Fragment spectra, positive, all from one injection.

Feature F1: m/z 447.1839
69.0336 / 3 = C4H5O+
111.0441 / 3 = C6H7O2+
129.0546 / 4 = C6H9O3+
141.0524 / 2
189.0759 / 6 = C8H13O5+
209.1649 / 2
213.0734 / 3 = C8H14NaO5+
237.1599 / 4
269.0998 / 2
271.1152 / 5 = C11H20NaO6+
329.1206 / 59 = C13H22NaO8+
330.1240 / 5
387.1624 / 4 = C16H28NaO9+ (loss of C2H4O2)
447.1836 / 100 = C18H32NaO11+ precursor
-> Ion C18H32NaO11+, likely [M+Na]+ of C18H32O11; structure open. This ion alone may not settle the call. Retention time: 207 s.

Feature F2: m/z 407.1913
69.0336 / 21 = C4H5O+
73.0648 / 6 = C4H9O+
81.0336 / 12 = C5H5O+
83.0492 / 19 = C5H7O+
93.0335 / 10 = C6H5O+
111.0441 / 100 = C6H7O2+
115.0754 / 8 = C6H11O2+
129.0547 / 32 = C6H9O3+
147.0652 / 19 = C6H11O4+
153.0547 / 18 = C8H9O3+
189.0759 / 63 = C8H13O5+
207.0864 / 30 = C8H15O6+
211.0966 / 14 = C11H15O4+
289.1283 / 21 = C13H21O7+
-> Composition C18H31O10+; not identified further. Retention time: 207 s.

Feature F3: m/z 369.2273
107.0856 / 25 = C8H11+
113.0962 / 19 = C7H13O+
133.1013 / 17
135.1170 / 29 = C10H15+
147.1169 / 18 = C11H15+
173.1326 / 24 = C13H17+
189.1640 / 27 = C14H21+
269.1903 / 19 = C19H25O+
287.2006 / 17 = C19H27O2+ (loss of CH6O4)
297.1850 / 42 = C20H25O2+ (loss of H8O4)
315.1956 / 49 = C20H27O3+ (loss of 3 H2O)
333.2062 / 100 = C20H29O4+ (loss of 2 H2O)
351.2167 / 54 = C20H31O5+ (loss of H2O)
369.2247 / 38 = C20H33O6+ precursor
-> Composition C20H33O6+; not identified further. Retention time: 213 s.

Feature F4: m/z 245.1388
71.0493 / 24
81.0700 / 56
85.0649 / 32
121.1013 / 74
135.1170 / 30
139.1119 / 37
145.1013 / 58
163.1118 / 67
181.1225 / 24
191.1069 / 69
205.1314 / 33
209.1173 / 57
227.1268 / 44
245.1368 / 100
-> Unknown. Retention time: 215 s.

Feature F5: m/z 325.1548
107.0492 / 8 = C7H7O+
127.0503 / 21 = C5H7N2O2+
128.0583 / 5
134.0965 / 100 = C9H12N+
135.1000 / 5
136.0758 / 42 = C8H10NO+
150.0914 / 11 = C9H12NO+
162.0913 / 7 = C10H12NO+
208.0605 / 7
219.1130 / 5 = C12H15N2O2+
234.0997 / 5
238.1227 / 12 = C16H16NO+ (loss of C3H5NO2)
297.1597 / 28 = C18H21N2O2+ (loss of CO)
325.1550 / 81 = C19H21N2O3+ precursor
-> Ion C19H21N2O3+, likely [M+H]+ of C19H20N2O3; structure open. Likely class: Carboxylic acids and derivatives. Retention time: 219 s.
Structure candidates for C19H20N2O3 [M+H]+, most likely first: Cyclo(Phenylalanyl-N-methyltyrosyl), CN1C(=O)C(Cc2ccccc2)NC(=O)C1Cc1ccc(O)cc1: 7%; CN1C(=O)C(Cc2ccc(O)cc2)NC(=O)C1Cc1ccccc1 (in silico): 3%; something else: 90%

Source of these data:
Sample origin: Alternaria
Instrument: Q Exactive
Sample: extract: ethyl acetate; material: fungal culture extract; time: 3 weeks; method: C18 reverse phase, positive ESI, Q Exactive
Project: Chemical and Genetic Fungal Diversity
Accession: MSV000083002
